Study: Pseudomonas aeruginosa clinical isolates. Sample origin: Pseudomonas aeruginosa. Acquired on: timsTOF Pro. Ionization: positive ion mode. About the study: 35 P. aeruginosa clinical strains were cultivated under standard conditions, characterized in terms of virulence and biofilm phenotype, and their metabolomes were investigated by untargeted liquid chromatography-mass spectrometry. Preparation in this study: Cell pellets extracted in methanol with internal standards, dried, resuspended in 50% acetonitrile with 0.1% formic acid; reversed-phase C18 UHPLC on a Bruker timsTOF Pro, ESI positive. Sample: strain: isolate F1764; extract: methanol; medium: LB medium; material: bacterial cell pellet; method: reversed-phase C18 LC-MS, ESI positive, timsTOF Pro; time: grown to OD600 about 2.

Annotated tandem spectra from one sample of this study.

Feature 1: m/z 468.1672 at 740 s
strong (>30%): 343.0829 [C14H16N4NaO3S+] 369.0620 [C15H14N4NaO4S+ (C6H13N lost)]
medium (5-30%): 70.0638 344.0877 370.0652 371.0612
ID: Composition C21H27N5NaO4S+; not identified further.

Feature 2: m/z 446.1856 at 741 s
strong (>30%): 93.0447 [C5H5N2+] 100.1122 [C6H14N+] 103.0541 [C8H7+] 167.0165 [C8H7O2S+] 286.0649 [C14H12N3O2S+] 304.0755 [C14H14N3O3S+] 321.1023 [C14H17N4O3S+]
medium (5-30%): 77.0380 [C6H5+] 83.0851 [C6H11+] 111.0556 [C5H7N2O+] 120.0559 [C6H6N3+] 121.0398 [C6H5N2O+] 131.0608 [C8H7N2+] 150.0671 [C7H8N3O+] 168.0199 184.0412 240.1136 256.1082 287.0680 305.0777 322.1053 347.0815 [C15H15N4O4S+ (C6H13N lost)]
weak (<5%): 104.0604 105.0444 [C6H5N2+] 107.0487 [C7H7O+] 119.0496 [C8H7O+] 166.0326 [C8H8NOS+] 222.1030
ID: Ion C21H28N5O4S+, likely [M+H]+ of C21H27N5O4S; structure open. Likely class: Benzene and substituted derivatives.

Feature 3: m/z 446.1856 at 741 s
strong (>30%): 93.0448 [C5H5N2+] 100.1122 [C6H14N+] 167.0164 [C8H7O2S+] 286.0649 [C14H12N3O2S+] 304.0758 [C14H14N3O3S+] 321.1024 [C14H17N4O3S+]
medium (5-30%): 77.0381 [C6H5+] 83.0850 [C6H11+] 103.0542 [C8H7+] 120.0562 [C6H6N3+] 121.0398 [C6H5N2O+] 131.0605 [C8H7N2+] 150.0668 [C7H8N3O+] 168.0194 240.1135 256.1085 287.0676 305.0784 322.1054 347.0819 [C15H15N4O4S+ (C6H13N lost)]
weak (<5%): 166.0324 [C8H8NOS+]
ID: Ion C21H28N5O4S+, likely [M+H]+ of C21H27N5O4S; structure open. Likely class: Benzene and substituted derivatives.

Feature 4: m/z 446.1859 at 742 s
strong (>30%): 93.0449 [C5H5N2+] 100.1123 [C6H14N+] 103.0542 [C8H7+] 167.0161 [C8H7O2S+] 286.0645 [C14H12N3O2S+] 304.0753 [C14H14N3O3S+] 321.1022 [C14H17N4O3S+]
medium (5-30%): 77.0380 [C6H5+] 83.0849 [C6H11+] 120.0561 [C6H6N3+] 121.0400 [C6H5N2O+] 131.0606 [C8H7N2+] 150.0664 [C7H8N3O+] 168.0194 240.1127 256.1076 287.0677 305.0791 322.1050 347.0815 [C15H15N4O4S+ (C6H13N lost)]
weak (<5%): 66.0335 [C4H4N+] 184.0427 [C8H10NO2S+]
ID: Ion C21H28N5O4S+, likely [M+H]+ of C21H27N5O4S; structure open.

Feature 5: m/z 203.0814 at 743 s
strong (>30%): 185.0715 [C11H9N2O+ (H2O lost)] 203.0822 [precursor]
medium (5-30%): 77.0378 82.0284 [C4H4NO+] 115.0561 130.0657 [C9H8N+ (C2H3NO2 lost)] 157.0768 [C10H9N2+ (CH2O2 lost)] 186.0744
weak (<5%): 51.0220 158.0595 [C10H8NO+ (CH3NO lost)]
ID: [M+H]+ of C11H10N2O2. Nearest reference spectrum Vasicinone, O=c1c2ccccc2nc2n1CCC2O; the fit is partial, so an isomer is as likely.

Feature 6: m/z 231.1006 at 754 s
strong (>30%): 185.0957 [C13H13O+ (CH2O2 lost)]
medium (5-30%): 115.0541 [C9H7+] 128.0612 141.0711 142.0777 152.0611 153.0703 [C12H9+ (C2H6O3 lost)] 154.0787 170.0732 [C12H10O+•] 186.1020
weak (<5%): 151.0531 155.0592
ID: Ion C14H15O3+, likely [M+H]+ of C14H14O3; structure open. Likely class: Naphthalenes.

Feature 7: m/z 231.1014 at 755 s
strong (>30%): 185.0963 [C13H13O+ (CH2O2 lost)]
medium (5-30%): 115.0548 [C9H7+] 141.0700 [C11H9+ (C3H6O3 lost)] 152.0620 [C12H8+•] 153.0701 [C12H9+ (C2H6O3 lost)] 158.0730 170.0730 186.1004
weak (<5%): 128.0623 154.0767 169.0643 [C12H9O+ (C2H6O2 lost)]
ID: Ion C14H15O3+, likely [M+H]+ of C14H14O3; structure open. Likely class: Naphthalenes.

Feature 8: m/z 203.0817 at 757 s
strong (>30%): 185.0705 [C11H9N2O+ (H2O lost)]
medium (5-30%): 91.0413 92.0494 [C6H6N+] 115.0554 116.0502 [C8H6N+ (C3H5NO2 lost)] 130.0407 130.0656 [C9H8N+ (C2H3NO2 lost)] 147.0565 203.0818 [precursor]
weak (<5%): 54.0337 75.0224 104.0485 105.0450 [C6H5N2+ (C5H6O2 lost)] 116.9782 117.0678 123.0809 155.0615 167.0569 186.0744
ID: C11H10N2O2, [M+H]+: Vasicinone or an isomer (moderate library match). c1cccc2nc3n(c(=O)c12)CCC3O
